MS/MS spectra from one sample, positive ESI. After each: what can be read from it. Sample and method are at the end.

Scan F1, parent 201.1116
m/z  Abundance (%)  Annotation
201.1125  64  C10H17O4+ (precursor)
183.1016  63  C10H15O3+ (loss of H2O)
182.0891  16
165.0907  100  C10H13O2+ (loss of 2 H2O)
159.0539  12
158.0525  58
157.0479  23
154.0940  14
147.0801  30  C10H11O+ (loss of 3 H2O)
145.1008  12
137.0958  29  C9H13O+ (loss of CH2O2 + H2O)
121.1009  27  C9H13+ (loss of CH4O4)
121.0646  11  C8H9O+ (loss of C2H8O3)
119.0853  28  C9H11+ (loss of CH6O4)
109.1009  17  C8H13+ (loss of C2H4O4)
95.0853  12  C7H11+ (loss of C3H6O4)
93.0697  33  C7H9+ (loss of C3H8O4)
79.0541  35  C6H7+ (loss of C4H10O4)
Annotation: Likely formula C10H16O4 ([M+H]+, ion C10H17O4+). Eluted at 5.4 min.

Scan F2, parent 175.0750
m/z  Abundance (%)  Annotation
175.0750  100  C11H11O2+ (precursor)
161.0548  3
160.0515  35  C10H8O2+•
148.0839  1
147.0801  15  C10H11O+ (loss of CO)
144.0566  1
134.0709  4
119.0853  2  C9H11+ (loss of C2O2)
91.0540  3  C7H7+ (loss of C4H4O2)
Annotation: The ion is C11H11O2+. Eluted at 5.5 min.

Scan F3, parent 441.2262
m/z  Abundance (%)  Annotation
441.2255  100  C26H33O6+ (precursor)
369.2413  4  C24H33O3+ (loss of C2O3)
278.1096  5
277.1064  49  C15H17O5+ (loss of C11H16O)
259.0959  9  C15H15O4+ (loss of C11H18O2)
249.1114  6  C14H17O4+ (loss of C12H16O2)
233.0803  7  C13H13O4+
219.1009  5  C13H15O3+
215.0699  9  C13H11O3+
205.0856  6  C12H13O3+
203.1063  5  C13H15O2+
187.0750  9  C12H11O2+
174.0672  6  C11H10O2+•
159.0801  5  C11H11O+
145.0644  5  C10H9O+
109.1010  4  C8H13+
95.0853  4  C7H11+
81.0697  6  C6H9+
Annotation: The ion is C26H33O6+. Eluted at 5.5 min.

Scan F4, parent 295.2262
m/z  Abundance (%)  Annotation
277.2156  100  C18H29O2+ (loss of H2O)
259.2051  26  C18H27O+ (loss of 2 H2O)
179.1426  27  C12H19O+ (loss of C6H12O2)
163.1114  34  C11H15O+ (loss of C7H16O2)
161.1322  30  C12H17+ (loss of C6H14O3)
151.1115  51  C10H15O+ (loss of C8H16O2)
145.1009  29  C11H13+ (loss of C7H18O3)
135.1166  28  C10H15+ (loss of C8H16O3)
121.1010  34  C9H13+ (loss of C9H18O3)
109.1010  27  C8H13+ (loss of C10H18O3)
107.0853  30  C8H11+ (loss of C10H20O3)
99.0803  84  C6H11O+ (loss of C12H20O2)
95.0853  47  C7H11+
93.0697  42  C7H9+
83.0854  31  C6H11+
81.0697  58  C6H9+
71.0855  81  C5H11+
67.0542  38  C5H7+
Annotation: The ion is C18H31O3+. Likely class: Fatty Acyls. Eluted at 5.5 min.

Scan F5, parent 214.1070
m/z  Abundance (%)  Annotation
214.1072  23  C10H16NO4+ (precursor)
173.1000  4
172.0965  100  C8H14NO3+ (loss of C2H2O)
155.0699  13  C8H11O3+ (loss of C2H5NO)
155.0337  5  C7H7O4+ (loss of C3H9N)
102.0007  6
88.0756  3
86.0963  4  C5H12N+ (loss of C5H4O4)
85.0647  7  C5H9O+ (loss of C5H7NO3)
57.0701  11  C4H9+ (loss of C6H7NO4)
Annotation: The ion is C10H16NO4+. Eluted at 5.5 min.

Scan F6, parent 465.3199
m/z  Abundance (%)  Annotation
465.3202  20  C27H45O6+ (precursor)
447.3092  40  C27H43O5+ (loss of H2O)
389.2674  12  C24H37O4+ (loss of C3H8O2)
306.2135  11
305.2103  96  C19H29O3+ (loss of C8H16O3)
288.2033  11
287.1999  100  C19H27O2+ (loss of C8H18O4)
275.2000  9  C18H27O2+ (loss of C9H18O4)
269.1894  19
251.1790  12  C19H23+
227.1789  8  C17H23+
173.1321  16  C13H17+
161.1321  8  C12H17+
147.1165  10  C11H15+
145.1008  12  C11H13+
121.1009  8  C9H13+
113.0594  10  C6H9O2+
85.0646  12  C5H9O+
Annotation: The ion is C27H45O6+. Likely class: Steroids and steroid derivatives. Eluted at 5.5 min.

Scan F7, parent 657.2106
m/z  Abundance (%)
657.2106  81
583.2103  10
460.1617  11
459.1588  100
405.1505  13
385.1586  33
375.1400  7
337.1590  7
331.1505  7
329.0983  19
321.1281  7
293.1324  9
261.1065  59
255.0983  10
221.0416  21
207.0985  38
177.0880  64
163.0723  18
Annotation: Not annotated. Eluted at 5.5 min.

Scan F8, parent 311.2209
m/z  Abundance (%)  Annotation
293.2114  34  C18H29O3+ (loss of H2O)
275.1999  46  C18H27O2+ (loss of 2 H2O)
181.1219  78  C11H17O2+ (loss of C7H14O2)
163.1114  89  C11H15O+ (loss of C7H16O3)
159.1164  17  C12H15+ (loss of C6H16O4)
145.1009  46  C11H13+ (loss of C7H18O4)
135.1166  63  C10H15+ (loss of C8H16O4)
133.1009  21  C10H13+ (loss of C8H18O4)
121.1009  100  C9H13+ (loss of C9H18O4)
119.0853  27  C9H11+ (loss of C9H20O4)
109.1010  20  C8H13+
107.0854  27  C8H11+
99.0802  19  C6H11O+
95.0853  41  C7H11+
93.0697  32  C7H9+
81.0697  66  C6H9+
79.0541  21  C6H7+
67.0542  30  C5H7+
Annotation: The ion is C18H31O4+. Eluted at 5.6 min.

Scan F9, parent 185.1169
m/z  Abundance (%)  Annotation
185.1168  90  C10H17O3+ (precursor)
168.1098  5
167.1063  71  C10H15O2+ (loss of H2O)
149.0958  21  C10H13O+ (loss of 2 H2O)
139.1115  8  C9H15O+ (loss of CH2O2)
131.0853  5  C10H11+ (loss of 3 H2O)
125.0594  13  C7H9O2+ (loss of C3H8O)
123.1165  31  C9H15+ (loss of CH2O3)
122.1042  7
121.1009  100  C9H13+ (loss of CH2O2 + H2O)
111.0439  4
95.0853  8  C7H11+ (loss of C3H6O3)
93.0697  18  C7H9+ (loss of C3H8O3)
82.0730  4
81.0697  94  C6H9+ (loss of C4H8O3)
79.0541  14  C6H7+ (loss of C4H10O3)
67.0542  24  C5H7+ (loss of C5H10O3)
57.0701  4
Annotation: Likely formula C10H16O3 ([M+H]+, ion C10H17O3+). Eluted at 5.6 min.

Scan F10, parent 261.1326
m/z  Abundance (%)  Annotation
261.1311  5  C12H21O6+ (precursor)
183.1012  3
145.0491  3
127.0386  18  C6H7O3+ (loss of C6H14O3)
109.0281  3
100.0834  3
99.0802  100  C6H11O+ (loss of C6H10O5)
97.0282  5  C5H5O2+ (loss of C7H16O4)
85.0282  10  C4H5O2+ (loss of C8H16O4)
71.0854  56  C5H11+ (loss of C7H10O6)
69.0334  13  C4H5O+ (loss of C8H16O5)
61.0285  6  C2H5O2+
Annotation: The ion is C12H21O6+. Eluted at 5.6 min.

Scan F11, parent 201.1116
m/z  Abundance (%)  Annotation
201.1123  67  C10H17O4+ (precursor)
183.1015  65  C10H15O3+ (loss of H2O)
182.0891  16
165.0906  100  C10H13O2+ (loss of 2 H2O)
159.0538  12
158.0525  55
157.0484  23  C7H9O4+ (loss of C3H8)
154.0940  14
147.0801  27  C10H11O+ (loss of 3 H2O)
145.1008  13
137.0958  28  C9H13O+ (loss of CH2O2 + H2O)
121.1009  27  C9H13+ (loss of CH4O4)
119.0853  27  C9H11+ (loss of CH6O4)
109.1009  19  C8H13+ (loss of C2H4O4)
95.0853  12  C7H11+ (loss of C3H6O4)
93.0697  32  C7H9+ (loss of C3H8O4)
81.0697  10  C6H9+ (loss of C4H8O4)
79.0541  33  C6H7+ (loss of C4H10O4)
Annotation: Likely formula C10H16O4 ([M+H]+, ion C10H17O4+). Eluted at 5.6 min.

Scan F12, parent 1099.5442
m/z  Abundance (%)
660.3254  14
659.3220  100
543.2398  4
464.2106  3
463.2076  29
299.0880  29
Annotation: No annotation. Eluted at 5.6 min.

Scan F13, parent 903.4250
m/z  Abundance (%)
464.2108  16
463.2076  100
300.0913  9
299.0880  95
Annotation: No confident match or formula. Eluted at 5.6 min.

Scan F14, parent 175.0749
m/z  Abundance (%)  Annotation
175.0750  100  C11H11O2+ (precursor)
161.0548  3
160.0515  33  C10H8O2+•
148.0838  1
147.0801  16  C10H11O+ (loss of CO)
144.0566  1
134.0710  5
119.0854  2  C9H11+ (loss of C2O2)
91.0540  3  C7H7+ (loss of C4H4O2)
Annotation: The ion is C11H11O2+. Eluted at 5.7 min.

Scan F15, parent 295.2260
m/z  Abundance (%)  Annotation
295.2272  37  C18H31O3+ (precursor)
277.2157  100  C18H29O2+ (loss of H2O)
259.2050  22  C18H27O+ (loss of 2 H2O)
151.1115  32  C10H15O+ (loss of C8H16O2)
149.1322  22  C11H17+ (loss of C7H14O3)
135.1166  28  C10H15+ (loss of C8H16O3)
133.1010  23  C10H13+ (loss of C8H18O3)
121.1010  28  C9H13+ (loss of C9H18O3)
109.1010  28  C8H13+ (loss of C10H18O3)
107.0853  30  C8H11+ (loss of C10H20O3)
99.0803  37  C6H11O+ (loss of C12H20O2)
95.0854  40  C7H11+
93.0697  34  C7H9+
83.0854  41  C6H11+
81.0697  59  C6H9+
71.0855  36  C5H11+
69.0699  24  C5H9+
67.0542  49  C5H7+
Annotation: The ion is C18H31O3+. Eluted at 5.7 min.

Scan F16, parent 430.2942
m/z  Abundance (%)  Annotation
430.2964  15  C26H40NO4+ (precursor)
413.2914  18
412.2835  82  C26H38NO3+ (loss of H2O)
394.2733  15  C26H36NO2+ (loss of 2 H2O)
358.2364  11  C22H32NO3+ (loss of C4H8O)
340.2260  10  C22H30NO2+ (loss of C4H10O2)
271.2047  8
253.1944  11
225.1633  7  C17H21+
214.1069  100  C10H16NO4+
196.0963  8  C10H14NO3+
182.1172  23  C10H16NO2+
170.1171  29  C9H16NO2+
161.1321  12  C12H17+
133.0645  40
119.0852  7  C9H11+
113.0594  8
85.0646  9
Annotation: Level 3: C26H39NO4 | [M+H]+ | CCC(C)c1c(O)c(C(=O)C2C3C(C)CC(C)CC3C=CC2C2(C)OC2C)c(O)n1C or isomer. Eluted at 5.7 min.

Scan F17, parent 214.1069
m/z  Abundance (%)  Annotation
214.1069  22  C10H16NO4+ (precursor)
173.0999  4
172.0964  100  C8H14NO3+ (loss of C2H2O)
155.0699  13  C8H11O3+ (loss of C2H5NO)
155.0337  4  C7H7O4+ (loss of C3H9N)
88.0755  3
86.0962  4  C5H12N+ (loss of C5H4O4)
85.0646  6  C5H9O+ (loss of C5H7NO3)
57.0700  11  C4H9+ (loss of C6H7NO4)
Annotation: The ion is C10H16NO4+. Eluted at 5.7 min.

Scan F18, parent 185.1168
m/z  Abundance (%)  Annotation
185.1168  88  C10H17O3+ (precursor)
168.1098  5
167.1063  68  C10H15O2+ (loss of H2O)
149.0958  21  C10H13O+ (loss of 2 H2O)
139.1115  8  C9H15O+ (loss of CH2O2)
131.0853  5  C10H11+ (loss of 3 H2O)
125.0594  13  C7H9O2+ (loss of C3H8O)
123.1166  31  C9H15+ (loss of CH2O3)
123.0802  3
122.1041  6
121.1009  100  C9H13+ (loss of CH2O2 + H2O)
111.0439  4
107.0854  3
95.0853  7  C7H11+ (loss of C3H6O3)
93.0697  18  C7H9+ (loss of C3H8O3)
81.0697  88  C6H9+ (loss of C4H8O3)
79.0541  13  C6H7+ (loss of C4H10O3)
67.0542  24  C5H7+ (loss of C5H10O3)
Annotation: Likely formula C10H16O3 ([M+H]+, ion C10H17O3+). Eluted at 5.7 min.

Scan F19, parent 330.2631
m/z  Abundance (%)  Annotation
295.2285  41
277.2159  78  C18H29O2+ (loss of 2 H2O + NH3)
173.1171  81  C9H17O3+ (loss of C9H19NO)
155.1063  36  C9H15O2+ (loss of C9H21NO2)
147.1167  28  C11H15+ (loss of C7H21NO4)
139.1116  35  C9H15O+ (loss of C9H21NO3)
123.1166  33  C9H15+
121.1009  42  C9H13+
119.0854  31  C9H11+
109.1010  100  C8H13+
107.0853  40  C8H11+
95.0854  60  C7H11+
93.0697  51  C7H9+
83.0854  41  C6H11+
81.0697  97  C6H9+
79.0542  29  C6H7+
69.0698  50  C5H9+
67.0542  81  C5H7+
Annotation: The ion is C18H36NO4+. Eluted at 5.8 min.

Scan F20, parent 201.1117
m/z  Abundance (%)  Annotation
201.1127  64  C10H17O4+ (precursor)
183.1016  64  C10H15O3+ (loss of H2O)
182.0891  15
165.0907  100  C10H13O2+ (loss of 2 H2O)
159.0540  12
158.0526  53
157.0475  21
154.0941  14
147.0802  27  C10H11O+ (loss of 3 H2O)
145.1009  11
137.0959  28  C9H13O+ (loss of CH2O2 + H2O)
121.1010  26  C9H13+ (loss of CH4O4)
121.0646  10  C8H9O+ (loss of C2H8O3)
119.0853  27  C9H11+ (loss of CH6O4)
109.1010  18  C8H13+ (loss of C2H4O4)
95.0853  11  C7H11+ (loss of C3H6O4)
93.0697  32  C7H9+ (loss of C3H8O4)
79.0541  31  C6H7+ (loss of C4H10O4)
Annotation: Likely formula C10H16O4 ([M+H]+, ion C10H17O4+). Eluted at 5.8 min.

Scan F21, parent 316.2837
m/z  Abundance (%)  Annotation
316.2841  62  C18H38NO3+ (precursor)
298.2735  18  C18H36NO2+ (loss of H2O)
280.2634  16  C18H34NO+ (loss of 2 H2O)
279.2313  12
123.1164  7  C9H15+ (loss of C9H23NO3)
113.0959  6  C7H13O+
109.1010  9  C8H13+
107.0854  6  C8H11+
102.0912  9  C5H12NO+
95.0854  18  C7H11+
93.0698  6  C7H9+
85.1011  5  C6H13+
83.0854  6  C6H11+
81.0698  18  C6H9+
71.0854  6  C5H11+
69.0699  9  C5H9+
67.0542  11  C5H7+
60.0445  100  C2H6NO+
Annotation: The ion is C18H38NO3+. Eluted at 5.8 min.

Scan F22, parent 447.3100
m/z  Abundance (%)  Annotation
447.3094  75  C27H43O5+ (precursor)
429.2982  56  C27H41O4+ (loss of H2O)
428.2834  20
411.2878  65  C27H39O3+ (loss of 2 H2O)
410.2748  17
392.0653  64
287.1999  43  C19H27O2+ (loss of C8H16O3)
285.1843  13  C19H25O2+ (loss of C8H18O3)
269.1895  29  C19H25O+ (loss of C8H18O4)
168.1014  21
161.1321  45  C12H17+
135.0801  30  C9H11O+
120.0886  17
119.0853  100  C9H11+
113.0595  14  C6H9O2+
107.0854  14  C8H11+
105.0697  17  C8H9+
85.0646  26  C5H9O+
Annotation: The ion is C27H43O5+. Likely class: Steroids and steroid derivatives. Eluted at 5.8 min.

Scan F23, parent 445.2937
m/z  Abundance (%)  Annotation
445.2945  72  C27H41O5+ (precursor)
428.2824  23
427.2821  65  C27H39O4+ (loss of H2O)
410.2743  14
409.2725  71  C27H37O3+ (loss of 2 H2O)
391.2620  13  C27H35O2+ (loss of 3 H2O)
369.2409  16  C24H33O3+ (loss of C3H8O2)
313.2157  15  C21H29O2+ (loss of C6H12O3)
285.1844  77  C19H25O2+ (loss of C8H16O3)
267.1736  20  C19H23O+ (loss of C8H18O4)
168.1017  17
161.1322  31  C12H17+
135.0802  29  C9H11O+
119.0854  100  C9H11+
107.0854  12  C8H11+
105.0698  13  C8H9+
85.0647  14  C5H9O+
81.0697  12  C6H9+
Annotation: Tentative composition C27H41O5+. Eluted at 5.8 min.

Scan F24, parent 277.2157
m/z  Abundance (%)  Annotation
277.2156  100  C18H29O2+ (precursor)
259.0595  12
249.1114  12
231.0648  11
149.1322  17  C11H17+ (loss of C7H12O2)
147.1165  10  C11H15+ (loss of C7H14O2)
140.0339  11
135.1166  24  C10H15+ (loss of C8H14O2)
121.1010  21  C9H13+ (loss of C9H16O2)
109.1010  12  C8H13+ (loss of C10H16O2)
107.0853  24  C8H11+ (loss of C10H18O2)
95.0854  17  C7H11+ (loss of C11H18O2)
93.0697  31  C7H9+ (loss of C11H20O2)
85.0282  15  C4H5O2+ (loss of C14H24)
81.0697  21  C6H9+ (loss of C12H20O2)
79.0541  15  C6H7+ (loss of C12H22O2)
69.0698  20  C5H9+
67.0542  15  C5H7+
Annotation: The ion is C18H29O2+. Eluted at 5.8 min.

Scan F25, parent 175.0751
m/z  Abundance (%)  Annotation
175.0750  100  C11H11O2+ (precursor)
161.0549  3
160.0515  33  C10H8O2+•
148.0837  1
147.0801  16  C10H11O+ (loss of CO)
144.0567  1
135.0803  5
134.0708  6
119.0853  2  C9H11+ (loss of C2O2)
107.0853  5
91.0540  3  C7H7+ (loss of C4H4O2)
Annotation: The ion is C11H11O2+. Eluted at 5.8 min.
Possible structures for C11H10O2 [M+H]+ (probability): 4-Methoxy-1-naphthol, COc1ccc(O)c2ccccc12: 37%; 8-Methoxynaphthalene-1-ol, COc1cccc2cccc(O)c12: 6%; 5-methoxynaphthalen-1-ol, COc1cccc2c(O)cccc12: 6%; none of these: 51%

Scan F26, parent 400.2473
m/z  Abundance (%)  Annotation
400.2474  38  C24H34NO4+ (precursor)
382.2367  19  C24H32NO3+ (loss of H2O)
201.1634  100  C15H21+ (loss of C9H13NO4)
196.0966  36  C10H14NO3+
188.0551  13
178.0859  17  C10H12NO2+
163.1479  9  C12H19+
159.1165  13  C12H15+
145.1009  30  C11H13+
119.0853  9  C9H11+
109.1010  9  C8H13+
107.0853  19  C8H11+
105.0697  22  C8H9+
95.0854  10  C7H11+
93.0697  10  C7H9+
84.0443  14  C4H6NO+
81.0698  15  C6H9+
79.0541  9  C6H7+
Annotation: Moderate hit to Altersetin, CC=CC=CC1C=CC2CC(C)CCC2C1(C)C(O)=C1C(=O)C(C(C)O)N=C1O; C24H33NO4 as [M+H]+. The formula is firmer than the structure. The spectrum does not separate it from CC=CC=CC1C=CC2CC(C)CCC2C1(C)C(=O)c1c(O)[nH]c(C(C)O)c1O. Belongs to Organoheterocyclic compounds / Pyrrolines. Eluted at 5.9 min.

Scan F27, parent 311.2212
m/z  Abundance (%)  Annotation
293.2131  46
292.2630  38
181.1220  20  C11H17O2+ (loss of C7H14O2)
163.1115  25  C11H15O+ (loss of C7H16O3)
145.1010  24  C11H13+ (loss of C7H18O4)
135.1166  25  C10H15+ (loss of C8H16O4)
123.1165  17  C9H15+ (loss of C9H16O4)
121.1010  43  C9H13+ (loss of C9H18O4)
119.0854  16  C9H11+ (loss of C9H20O4)
109.1010  23  C8H13+
107.0854  21  C8H11+
95.0854  49  C7H11+
93.0698  20  C7H9+
86.0599  39
83.0854  17  C6H11+
81.0698  100  C6H9+
79.0541  15  C6H7+
67.0543  23  C5H7+
Annotation: The ion is C18H31O4+. Eluted at 5.9 min.

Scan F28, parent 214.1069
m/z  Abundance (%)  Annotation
214.1070  24  C10H16NO4+ (precursor)
173.1000  5
172.0964  100  C8H14NO3+ (loss of C2H2O)
155.0699  14  C8H11O3+ (loss of C2H5NO)
155.0338  5  C7H7O4+ (loss of C3H9N)
88.0755  3
86.0962  5  C5H12N+ (loss of C5H4O4)
85.0647  7  C5H9O+ (loss of C5H7NO3)
57.0701  10  C4H9+ (loss of C6H7NO4)
Annotation: The ion is C10H16NO4+. Eluted at 5.9 min.

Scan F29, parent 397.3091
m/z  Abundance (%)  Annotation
397.3091  57  C27H41O2+ (precursor)
379.2986  14  C27H39O+ (loss of H2O)
283.2414  11  C21H31+ (loss of C6H10O2)
254.1979  13
253.1945  100  C19H25+ (loss of C8H16O2)
161.1322  14  C12H17+
159.1164  13  C12H15+
157.1009  18  C12H13+
149.1321  8  C11H17+
147.1165  28  C11H15+
145.1009  14  C11H13+
133.1009  10  C10H13+
121.1010  9  C9H13+
119.0853  16  C9H11+
109.1010  15  C8H13+
107.0853  8  C8H11+
81.0697  12  C6H9+
69.0698  23  C5H9+
Annotation: The ion is C27H41O2+. Eluted at 5.9 min.

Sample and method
Source: Alternaria
Instrument: Q Exactive
Preparation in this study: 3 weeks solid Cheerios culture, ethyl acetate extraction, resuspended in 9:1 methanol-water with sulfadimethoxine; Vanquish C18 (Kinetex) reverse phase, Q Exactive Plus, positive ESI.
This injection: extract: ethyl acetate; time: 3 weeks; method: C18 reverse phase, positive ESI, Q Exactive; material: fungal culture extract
Data set: Chemical and Genetic Fungal Diversity
Repository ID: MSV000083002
